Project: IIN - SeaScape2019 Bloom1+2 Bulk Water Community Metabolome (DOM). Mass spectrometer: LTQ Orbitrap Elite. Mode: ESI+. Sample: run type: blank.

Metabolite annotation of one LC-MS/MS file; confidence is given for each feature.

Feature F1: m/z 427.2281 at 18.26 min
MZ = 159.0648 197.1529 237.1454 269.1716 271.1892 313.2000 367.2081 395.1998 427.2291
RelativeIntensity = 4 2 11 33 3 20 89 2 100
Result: C20H36NaO8+; most likely C20H36O8 as [M+Na]+. No structure assigned. Confidence 0.99.
Assigned peaks: 237.1454: C12H22NaO3+; 269.1716: C13H26NaO4+; 313.2000: C17H29O5+; 367.2081: C18H32NaO6+ loss of C2H4O2; 427.2291: C20H36NaO8+ precursor

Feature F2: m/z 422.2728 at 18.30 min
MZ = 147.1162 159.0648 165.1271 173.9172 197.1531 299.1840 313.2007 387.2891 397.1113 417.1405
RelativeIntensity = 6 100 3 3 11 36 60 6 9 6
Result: C20H40NO8+; most likely C20H36O8 as [M+NH4]+. No structure assigned. Another ion of the same compound would help confirm this. Confidence 0.92.
Assigned peaks: 147.1162: C11H15+; 159.0648: C7H11O4+; 197.1531: C12H21O2+; 313.2007: C17H29O5+

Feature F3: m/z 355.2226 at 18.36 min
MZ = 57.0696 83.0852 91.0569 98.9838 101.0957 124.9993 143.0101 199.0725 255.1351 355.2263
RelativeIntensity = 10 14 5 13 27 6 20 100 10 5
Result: C16H36O6P+; most likely C16H35O6P as [M+H]+. No structure assigned. Confidence 0.98.
Candidates for C16H35O6P [M+H]+, with the chance of each: CCCCOCCOP(=O)(OCCCC)OCCOCCCC (in silico) 22%; none of these 78%
Assigned peaks: 57.0696: C4H9+; 83.0852: C6H11+; 98.9838: H4O4P+; 101.0957: C6H13O+; 124.9993: C2H6O4P+; 143.0101: C2H8O5P+; 199.0725: C6H16O5P+; 255.1351: C10H24O5P+; 355.2263: C16H36O6P+ precursor

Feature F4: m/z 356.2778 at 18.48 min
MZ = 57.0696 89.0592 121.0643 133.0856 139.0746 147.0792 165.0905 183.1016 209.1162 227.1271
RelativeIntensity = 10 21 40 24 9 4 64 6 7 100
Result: The ion is C20H38NO4+. Confidence 1.00.
Assigned peaks: 57.0696: C4H9+; 121.0643: C8H9O+; 139.0746: C8H11O2+; 165.0905: C10H13O2+; 183.1016: C10H15O3+; 227.1271: C12H19O4+

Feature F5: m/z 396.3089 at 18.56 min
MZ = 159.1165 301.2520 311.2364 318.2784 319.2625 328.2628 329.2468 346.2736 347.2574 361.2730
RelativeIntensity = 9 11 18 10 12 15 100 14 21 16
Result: The ion is C23H42NO4+. Confidence 0.98.
Assigned peaks: 159.1165: C12H15+; 301.2520: C21H33O+ loss of C2H9NO3; 311.2364: C22H31O+ loss of CH11NO3; 318.2784: C21H36NO+ loss of C2H6O3; 319.2625: C21H35O2+ loss of C2H7NO2; 328.2628: C22H34NO+ loss of CH8O3; 329.2468: C22H33O2+ loss of CH9NO2; 346.2736: C22H36NO2+ loss of CH6O2; 347.2574: C22H35O3+ loss of CH7NO; 361.2730: C23H37O3+ loss of H2O + NH3

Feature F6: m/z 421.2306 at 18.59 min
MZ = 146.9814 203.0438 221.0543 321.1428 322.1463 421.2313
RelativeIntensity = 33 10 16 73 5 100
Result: C18H39NaO7P+; most likely C18H39O7P as [M+Na]+. No structure assigned. Confidence 1.00.
Candidates for C18H39O7P [M+Na]+, with the chance of each: Tri(butoxyethyl)phosphate, CCCCOCCOP(=O)(OCCOCCCC)OCCOCCCC 17%; none of these 83%
Assigned peaks: 146.9814: C2H5NaO4P+; 203.0438: C6H13NaO4P+; 221.0543: C6H15NaO5P+; 321.1428: C12H27NaO6P+; 421.2313: C18H39NaO7P+ precursor

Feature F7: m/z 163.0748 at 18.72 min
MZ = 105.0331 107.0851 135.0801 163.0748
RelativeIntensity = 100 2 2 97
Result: The ion is C10H11O2+. Confidence 1.00.
Assigned peaks: 105.0331: C7H5O+ loss of C3H6O; 163.0748: C10H11O2+ precursor

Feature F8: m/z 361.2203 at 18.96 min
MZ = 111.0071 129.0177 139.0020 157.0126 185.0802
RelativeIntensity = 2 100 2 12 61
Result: Tributyl citrate, C18H32O7, [M+H]+, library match (level 2). SMILES CCCCOC(=O)CC(O)(CC(=O)OCCCC)C(=O)OCCCC.
Assigned peaks: 111.0071: C5H3O3+; 129.0177: C5H5O4+; 157.0126: C6H5O5+; 185.0802: C9H13O4+

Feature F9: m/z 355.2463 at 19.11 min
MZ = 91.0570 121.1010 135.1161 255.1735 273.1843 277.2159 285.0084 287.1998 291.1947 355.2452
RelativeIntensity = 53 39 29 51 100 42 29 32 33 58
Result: C20H35O5+; most likely C20H34O5 as [M+H]+. No structure assigned. Confidence 0.95.
Assigned peaks: 121.1010: C9H13+; 135.1161: C10H15+; 255.1735: C18H23O+; 273.1843: C18H25O2+ loss of C2H10O3; 277.2159: C18H29O2+ loss of C2H6O3; 287.1998: C19H27O2+ loss of CH8O3; 291.1947: C18H27O3+ loss of C2H8O2; 355.2452: C20H35O5+ precursor

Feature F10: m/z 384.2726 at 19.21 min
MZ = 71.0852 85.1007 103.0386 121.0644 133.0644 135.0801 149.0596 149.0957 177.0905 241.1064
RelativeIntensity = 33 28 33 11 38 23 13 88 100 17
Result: The ion is C21H38NO5+. Confidence 0.90.
Assigned peaks: 71.0852: C5H11+; 85.1007: C6H13+; 103.0386: C4H7O3+; 121.0644: C8H9O+; 133.0644: C9H9O+; 135.0801: C9H11O+; 149.0596: C9H9O2+; 149.0957: C10H13O+; 177.0905: C11H13O2+; 241.1064: C12H17O5+

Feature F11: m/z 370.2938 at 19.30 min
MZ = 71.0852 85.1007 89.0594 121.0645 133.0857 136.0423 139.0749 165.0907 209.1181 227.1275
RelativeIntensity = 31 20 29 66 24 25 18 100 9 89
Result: C21H40NO4+; most likely C21H36O4 as [M+NH4]+. No structure assigned. Confidence 0.95.
Candidates for C21H36O4 [M+NH4]+, with the chance of each: CCCCCCC(C)(C)c1ccc(OCCOCCOCCO)cc1 29%; none of these 71%
Assigned peaks: 71.0852: C5H11+; 85.1007: C6H13+; 121.0645: C8H9O+; 139.0749: C8H11O2+; 165.0907: C10H13O2+; 227.1275: C12H19O4+

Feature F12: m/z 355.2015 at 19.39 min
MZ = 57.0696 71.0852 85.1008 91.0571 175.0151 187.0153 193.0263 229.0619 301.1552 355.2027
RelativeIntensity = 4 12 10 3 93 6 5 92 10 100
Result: C19H32O4P+; most likely C19H31O4P as [M+H]+. No structure assigned. Class: Organic phosphoric acids and derivatives. Confidence 0.90.
Assigned peaks: 57.0696: C4H9+; 71.0852: C5H11+; 85.1008: C6H13+; 175.0151: C6H8O4P+; 187.0153: C7H8O4P+; 229.0619: C10H14O4P+; 301.1552: C15H26O4P+ loss of C4H6; 355.2027: C19H32O4P+ precursor

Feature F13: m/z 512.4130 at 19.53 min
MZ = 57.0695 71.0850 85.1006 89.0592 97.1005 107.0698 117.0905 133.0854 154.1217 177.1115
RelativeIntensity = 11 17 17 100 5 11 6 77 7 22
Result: The ion is C26H58NO8+. Class: Organooxygen compounds. Confidence 0.99.
Assigned peaks: 57.0695: C4H9+; 71.0850: C5H11+; 85.1006: C6H13+; 89.0592: C4H9O2+; 97.1005: C7H13+; 107.0698: C4H11O3+; 117.0905: C6H13O2+; 133.0854: C6H13O3+; 154.1217: C9H16NO+; 177.1115: C8H17O4+

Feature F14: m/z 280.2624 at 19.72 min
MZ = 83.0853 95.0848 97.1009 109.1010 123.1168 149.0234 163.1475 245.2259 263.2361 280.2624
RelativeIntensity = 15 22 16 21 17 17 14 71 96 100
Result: The ion is C18H34NO+. Confidence 1.00.
Assigned peaks: 83.0853: C6H11+; 95.0848: C7H11+; 97.1009: C7H13+; 109.1010: C8H13+; 123.1168: C9H15+; 163.1475: C12H19+; 245.2259: C18H29+ loss of H2O + NH3; 263.2361: C18H31O+ loss of NH3; 280.2624: C18H34NO+ precursor

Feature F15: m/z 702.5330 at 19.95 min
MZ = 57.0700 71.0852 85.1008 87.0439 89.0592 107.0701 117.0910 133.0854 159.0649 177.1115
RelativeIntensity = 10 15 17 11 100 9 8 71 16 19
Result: C35H76NO12+; most likely C35H72O12 as [M+NH4]+. No structure assigned. Class: Organooxygen compounds. Confidence 0.92.
Candidates for C35H72O12 [M+NH4]+, with the chance of each: CCCCCCCCCCCCCOCCOCCOCCOCCOCCOCCOCCOCCOCCOCCOCCO 30%; CC(C)CCCCCCCCCCOCCOCCOCCOCCOCCOCCOCCOCCOCCOCCOCCO 8%; none of these 62%
Assigned peaks: 57.0700: C4H9+; 71.0852: C5H11+; 85.1008: C6H13+; 87.0439: C4H7O2+; 89.0592: C4H9O2+; 107.0701: C4H11O3+; 117.0910: C6H13O2+; 133.0854: C6H13O3+; 159.0649: C7H11O4+; 177.1115: C8H17O4+

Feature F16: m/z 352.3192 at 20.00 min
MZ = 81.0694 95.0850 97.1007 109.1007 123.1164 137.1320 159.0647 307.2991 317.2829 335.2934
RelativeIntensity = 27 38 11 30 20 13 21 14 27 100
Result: The ion is C22H42NO2+. Confidence 0.99.
Assigned peaks: 81.0694: C6H9+; 95.0850: C7H11+; 97.1007: C7H13+; 109.1007: C8H13+; 123.1164: C9H15+; 137.1320: C10H17+; 307.2991: C21H39O+ loss of CH3NO; 317.2829: C22H37O+ loss of H2O + NH3; 335.2934: C22H39O2+ loss of NH3

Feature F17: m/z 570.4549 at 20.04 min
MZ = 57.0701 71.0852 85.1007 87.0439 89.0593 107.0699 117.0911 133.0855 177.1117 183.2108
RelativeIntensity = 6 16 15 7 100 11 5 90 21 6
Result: The ion is C29H64NO9+. Class: Organooxygen compounds. Confidence 1.00.
Assigned peaks: 57.0701: C4H9+; 71.0852: C5H11+; 85.1007: C6H13+; 87.0439: C4H7O2+; 89.0593: C4H9O2+; 107.0699: C4H11O3+; 117.0911: C6H13O2+; 133.0855: C6H13O3+; 177.1117: C8H17O4+; 183.2108: C13H27+

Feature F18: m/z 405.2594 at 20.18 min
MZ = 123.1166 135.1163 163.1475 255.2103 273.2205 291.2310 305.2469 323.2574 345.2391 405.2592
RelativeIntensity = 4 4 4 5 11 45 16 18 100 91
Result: C22H38NaO5+; most likely C22H38O5 as [M+Na]+. No structure assigned. Confidence 0.98.
Assigned peaks: 135.1163: C10H15+; 255.2103: C19H27+; 273.2205: C19H29O+; 291.2310: C19H31O2+; 305.2469: C20H33O2+; 323.2574: C20H35O3+ loss of C2H3NaO2; 345.2391: C20H34NaO3+ loss of C2H4O2; 405.2592: C22H38NaO5+ precursor

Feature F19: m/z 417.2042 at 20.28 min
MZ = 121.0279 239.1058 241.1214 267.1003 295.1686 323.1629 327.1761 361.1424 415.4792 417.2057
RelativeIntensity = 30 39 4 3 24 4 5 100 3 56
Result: The ion is C27H29O4+. Confidence 0.95.
Assigned peaks: 121.0279: C7H5O2+; 239.1058: C16H15O2+; 295.1686: C20H23O2+; 361.1424: C23H21O4+ loss of C4H8; 417.2057: C27H29O4+ precursor

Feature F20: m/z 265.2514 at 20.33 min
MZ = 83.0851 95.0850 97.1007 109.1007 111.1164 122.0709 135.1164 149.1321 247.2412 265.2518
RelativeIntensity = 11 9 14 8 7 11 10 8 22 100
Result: The ion is C18H33O+. Confidence 1.00.
Assigned peaks: 83.0851: C6H11+; 95.0850: C7H11+; 97.1007: C7H13+; 109.1007: C8H13+; 111.1164: C8H15+; 135.1164: C10H15+; 149.1321: C11H17+; 247.2412: C18H31+ loss of H2O; 265.2518: C18H33O+ precursor

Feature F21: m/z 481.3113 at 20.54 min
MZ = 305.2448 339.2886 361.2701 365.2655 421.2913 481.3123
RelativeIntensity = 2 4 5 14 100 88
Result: C25H46NaO7+; most likely C25H46O7 as [M+Na]+. No structure assigned. Class: Fatty Acyls. Confidence 1.00.
Candidates for C25H46O7 [M+Na]+, with the chance of each: CCCCCCCCCCCCCCCC(CC(=O)OC(CO)COC(C)=O)OC(C)=O 10%; none of these 90%
Assigned peaks: 361.2701: C21H38NaO3+; 365.2655: C20H38NaO4+; 421.2913: C23H42NaO5+ loss of C2H4O2; 481.3123: C25H46NaO7+ precursor

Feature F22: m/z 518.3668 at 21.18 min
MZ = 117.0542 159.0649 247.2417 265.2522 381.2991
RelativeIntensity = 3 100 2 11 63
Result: C27H52NO8+; most likely C27H48O8 as [M+NH4]+. No structure assigned. Confidence 1.00.
Candidates for C27H48O8 [M+NH4]+, with the chance of each: 2,3-diacetyloxypropyl 12-acetyloxyoctadecanoate, CCCCCCC(CCCCCCCCCCC(=O)OCC(COC(C)=O)OC(C)=O)OC(C)=O 45%; 1,3-diacetyloxypropan-2-yl 12-acetyloxyoctadecanoate, CCCCCCC(CCCCCCCCCCC(=O)OC(COC(C)=O)COC(C)=O)OC(C)=O 7%; CCCCCCCC(CCCCCCCCCC(=O)OCC(COC(C)=O)OC(C)=O)OC(C)=O 6%; 2,3-diacetyloxypropyl 9-acetyloxyoctadecanoate, CCCCCCCCCC(CCCCCCCC(=O)OCC(COC(C)=O)OC(C)=O)OC(C)=O 4%; 1,3-diacetyloxypropan-2-yl 10-acetyloxyoctadecanoate, CCCCCCCCC(CCCCCCCCC(=O)OC(COC(C)=O)COC(C)=O)OC(C)=O 3%; none of these 35%
Assigned peaks: 159.0649: C7H11O4+; 265.2522: C18H33O+; 381.2991: C23H41O4+

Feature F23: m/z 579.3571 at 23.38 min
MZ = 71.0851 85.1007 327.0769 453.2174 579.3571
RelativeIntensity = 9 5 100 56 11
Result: C36H52O4P+; most likely C36H51O4P as [M+H]+. No structure assigned. Class: Organic phosphoric acids and derivatives. Confidence 0.97.
Candidates for C36H51O4P [M+H]+, with the chance of each: bis(4-nonylphenyl) phenyl phosphate, CCCCCCCCCc1ccc(OP(=O)(Oc2ccccc2)Oc2ccc(CCCCCCCCC)cc2)cc1 5%; bis(2-nonylphenyl) phenyl phosphate, CCCCCCCCCc1ccccc1OP(=O)(Oc1ccccc1)Oc1ccccc1CCCCCCCCC 5%; none of these 90%
Assigned peaks: 71.0851: C5H11+; 85.1007: C6H13+; 327.0769: C18H16O4P+; 453.2174: C27H34O4P+; 579.3571: C36H52O4P+ precursor

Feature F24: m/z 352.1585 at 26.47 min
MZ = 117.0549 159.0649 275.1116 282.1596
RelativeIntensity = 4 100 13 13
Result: C14H26NO9+; most likely C14H22O9 as [M+NH4]+. No structure assigned. Confidence 1.00.
Candidates for C14H22O9 [M+NH4]+, with the chance of each: [2-acetyloxy-3-(2,3-diacetyloxypropoxy)propyl] acetate, CC(=O)OCC(COCC(COC(C)=O)OC(C)=O)OC(C)=O 45%; CC(=O)OCC(COC(C)=O)OC(COC(C)=O)COC(C)=O 13%; CC(=O)OCC(COC(C)=O)OCC(COC(C)=O)OC(C)=O 9%; none of these 33%
Assigned peaks: 159.0649: C7H11O4+; 275.1116: C12H19O7+ loss of C2H7NO2
